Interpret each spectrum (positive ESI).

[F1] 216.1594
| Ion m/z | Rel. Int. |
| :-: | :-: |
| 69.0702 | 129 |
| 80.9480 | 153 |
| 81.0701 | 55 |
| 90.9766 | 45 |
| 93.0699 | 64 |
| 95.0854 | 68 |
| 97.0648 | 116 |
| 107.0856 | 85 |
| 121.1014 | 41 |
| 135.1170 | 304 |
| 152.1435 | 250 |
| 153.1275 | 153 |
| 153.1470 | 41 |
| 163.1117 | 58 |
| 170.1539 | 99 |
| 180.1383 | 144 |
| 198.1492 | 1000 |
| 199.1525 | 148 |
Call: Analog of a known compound (CCCC(C)CC(CN)CC(=O)O); mass difference +27.9949, +CO. Formula C11H21NO3, [M+H]+. The formula is firmer than the structure. Eluted at 3.2 min.

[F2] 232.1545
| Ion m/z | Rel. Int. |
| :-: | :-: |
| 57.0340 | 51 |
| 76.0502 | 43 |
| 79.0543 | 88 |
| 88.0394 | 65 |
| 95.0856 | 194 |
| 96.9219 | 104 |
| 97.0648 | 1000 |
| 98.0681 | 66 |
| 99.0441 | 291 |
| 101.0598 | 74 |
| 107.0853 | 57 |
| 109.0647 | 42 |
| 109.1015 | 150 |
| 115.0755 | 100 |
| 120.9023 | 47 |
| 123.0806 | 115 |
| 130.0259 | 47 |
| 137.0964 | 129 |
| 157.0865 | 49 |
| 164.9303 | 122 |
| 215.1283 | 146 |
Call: Main product ions: 99.0441 C5H7O2+, 97.0648 C6H9O+. Composition C11H22NO4+; not identified further. Eluted at 3.3 min.

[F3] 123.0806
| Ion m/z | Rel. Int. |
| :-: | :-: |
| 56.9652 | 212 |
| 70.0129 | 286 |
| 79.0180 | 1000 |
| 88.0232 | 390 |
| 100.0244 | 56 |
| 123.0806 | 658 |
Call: Ion C8H11O+, likely [M+H]+ of C8H10O; structure open. Eluted at 3.4 min.

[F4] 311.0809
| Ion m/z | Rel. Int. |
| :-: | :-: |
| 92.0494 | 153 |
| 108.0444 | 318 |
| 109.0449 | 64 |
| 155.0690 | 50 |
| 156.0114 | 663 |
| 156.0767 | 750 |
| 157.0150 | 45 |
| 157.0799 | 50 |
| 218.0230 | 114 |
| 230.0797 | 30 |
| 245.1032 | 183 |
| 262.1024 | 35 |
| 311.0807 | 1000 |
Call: Fragment formulas: 245.1032 C12H13N4O2+, 156.0767 C6H10N3O2+, 156.0114 C6H6NO2S+, 108.0444 C6H6NO+. [M+H]+, C12H14N4O4S, COc1cc(NS(=O)(=O)c2ccc(N)cc2)nc(OC)n1, Sulfadimethoxine [level 2] The isomer Sulfadoxine (COc1ncnc(NS(=O)(=O)c2ccc(N)cc2)c1OC) fits about as well. (Benzenoids > Benzene and substituted derivatives). Eluted at 3.4 min.

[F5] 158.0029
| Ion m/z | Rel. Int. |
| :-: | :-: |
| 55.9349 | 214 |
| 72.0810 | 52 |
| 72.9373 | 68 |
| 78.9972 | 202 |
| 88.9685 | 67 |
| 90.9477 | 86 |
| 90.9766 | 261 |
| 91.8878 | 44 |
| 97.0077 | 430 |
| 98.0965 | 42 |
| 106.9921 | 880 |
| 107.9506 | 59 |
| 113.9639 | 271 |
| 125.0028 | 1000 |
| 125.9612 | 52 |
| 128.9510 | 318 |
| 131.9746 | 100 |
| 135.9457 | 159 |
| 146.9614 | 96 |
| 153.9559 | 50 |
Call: Unassigned. Eluted at 3.4 min.

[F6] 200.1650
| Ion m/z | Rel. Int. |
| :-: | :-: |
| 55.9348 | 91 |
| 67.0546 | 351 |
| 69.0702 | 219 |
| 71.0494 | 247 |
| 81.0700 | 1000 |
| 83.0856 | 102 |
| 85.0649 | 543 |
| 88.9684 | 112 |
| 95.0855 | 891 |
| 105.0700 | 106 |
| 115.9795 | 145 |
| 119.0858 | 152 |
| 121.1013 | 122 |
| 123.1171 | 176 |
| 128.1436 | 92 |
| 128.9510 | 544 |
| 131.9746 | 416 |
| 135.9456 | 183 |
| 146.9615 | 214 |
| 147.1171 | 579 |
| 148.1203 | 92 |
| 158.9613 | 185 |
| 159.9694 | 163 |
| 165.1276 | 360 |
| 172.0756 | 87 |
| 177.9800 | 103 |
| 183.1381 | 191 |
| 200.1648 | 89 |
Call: Composition C11H22NO2+; not identified further. Eluted at 3.4 min.

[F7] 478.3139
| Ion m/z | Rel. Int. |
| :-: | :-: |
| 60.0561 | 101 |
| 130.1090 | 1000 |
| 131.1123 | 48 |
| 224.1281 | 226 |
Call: Unknown. Eluted at 3.4 min.

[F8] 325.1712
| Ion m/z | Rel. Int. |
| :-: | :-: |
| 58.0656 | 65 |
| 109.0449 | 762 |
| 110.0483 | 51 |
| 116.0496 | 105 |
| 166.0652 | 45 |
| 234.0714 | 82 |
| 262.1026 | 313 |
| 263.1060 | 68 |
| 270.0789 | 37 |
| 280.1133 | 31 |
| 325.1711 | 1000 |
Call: Diagnostic: 109.0449 fluorobenzyl, 58.0656 dimethyliminium. Putatively Citalopram (C20H21FN2O, [M+H]+): CN(C)CCCC1(c2ccc(F)cc2)OCc2cc(C#N)ccc21. Class: Benzenoids > Benzene and substituted derivatives. Eluted at 3.4 min.

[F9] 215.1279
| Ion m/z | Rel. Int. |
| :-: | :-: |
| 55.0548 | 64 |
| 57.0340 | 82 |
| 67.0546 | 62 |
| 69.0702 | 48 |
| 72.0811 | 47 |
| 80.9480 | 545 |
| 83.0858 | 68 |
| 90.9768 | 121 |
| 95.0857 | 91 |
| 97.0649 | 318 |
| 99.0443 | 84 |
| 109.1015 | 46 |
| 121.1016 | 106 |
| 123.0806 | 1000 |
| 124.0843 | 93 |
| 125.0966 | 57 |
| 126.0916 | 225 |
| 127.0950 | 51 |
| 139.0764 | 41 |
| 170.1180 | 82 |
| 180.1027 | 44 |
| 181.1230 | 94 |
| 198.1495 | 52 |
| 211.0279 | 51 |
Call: Main product ions: 123.0806 C8H11O+, 121.1016 C9H13+, 97.0649 C6H9O+, 95.0857 C7H11+. Ion C11H19O4+, likely [M+H]+ of C11H18O4; structure open. Eluted at 3.5 min.

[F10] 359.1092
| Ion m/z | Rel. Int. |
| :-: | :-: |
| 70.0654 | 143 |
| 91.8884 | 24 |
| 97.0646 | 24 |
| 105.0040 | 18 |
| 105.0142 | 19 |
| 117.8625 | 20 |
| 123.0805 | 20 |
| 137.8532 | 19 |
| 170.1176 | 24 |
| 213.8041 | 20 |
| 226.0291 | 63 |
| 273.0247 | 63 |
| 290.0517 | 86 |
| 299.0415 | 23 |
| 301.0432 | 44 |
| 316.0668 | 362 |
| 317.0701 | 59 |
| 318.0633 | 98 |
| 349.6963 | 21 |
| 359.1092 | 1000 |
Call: Main product ions: 316.0668 C16H15ClN3S+, 70.0654 C4H8N+. Ion C18H20ClN4S+, likely [M+H]+ of C18H19ClN4S; structure open. Eluted at 3.5 min.

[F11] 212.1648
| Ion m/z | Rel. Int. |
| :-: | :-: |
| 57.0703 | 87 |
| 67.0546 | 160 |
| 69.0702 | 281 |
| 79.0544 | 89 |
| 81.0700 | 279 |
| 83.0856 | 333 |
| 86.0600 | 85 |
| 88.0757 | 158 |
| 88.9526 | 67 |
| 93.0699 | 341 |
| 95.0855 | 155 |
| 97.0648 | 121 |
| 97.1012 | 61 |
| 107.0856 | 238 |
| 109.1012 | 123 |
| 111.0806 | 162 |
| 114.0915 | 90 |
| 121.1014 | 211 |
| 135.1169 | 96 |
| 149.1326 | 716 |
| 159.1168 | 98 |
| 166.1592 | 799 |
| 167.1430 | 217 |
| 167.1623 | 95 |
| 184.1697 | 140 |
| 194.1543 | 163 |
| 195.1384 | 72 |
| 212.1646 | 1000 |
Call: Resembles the [M+H-H2O]+ spectrum of Dodecanedioic acid (O=C(O)CCCCCCCCCCC(=O)O, m/z 213.1485); the precursor differs by +HN -O. That gives C12H22NO2+. The scaffold is a hypothesis. Eluted at 3.5 min.

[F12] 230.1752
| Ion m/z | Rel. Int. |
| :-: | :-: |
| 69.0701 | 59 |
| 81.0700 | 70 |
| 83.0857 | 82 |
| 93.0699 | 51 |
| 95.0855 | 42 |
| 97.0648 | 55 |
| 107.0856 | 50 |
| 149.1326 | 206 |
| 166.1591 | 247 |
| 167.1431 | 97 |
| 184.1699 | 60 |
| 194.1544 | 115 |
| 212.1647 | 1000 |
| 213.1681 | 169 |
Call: Ion C12H24NO3+, likely [M+H]+ of C12H23NO3; structure open. Class: Fatty Acyls. Eluted at 3.5 min.
Structure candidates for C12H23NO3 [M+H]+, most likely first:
- 12-amino-12-oxododecanoic acid, NC(=O)CCCCCCCCCCC(=O)O (in silico) 0.21
- not listed 0.79

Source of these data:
Source: Homo sapiens
MS platform: Q Exactive
Method: positive mode, Q Exactive
Material: stool
Clinical group: schizophrenia
Data set: Schizophrenia and aging study
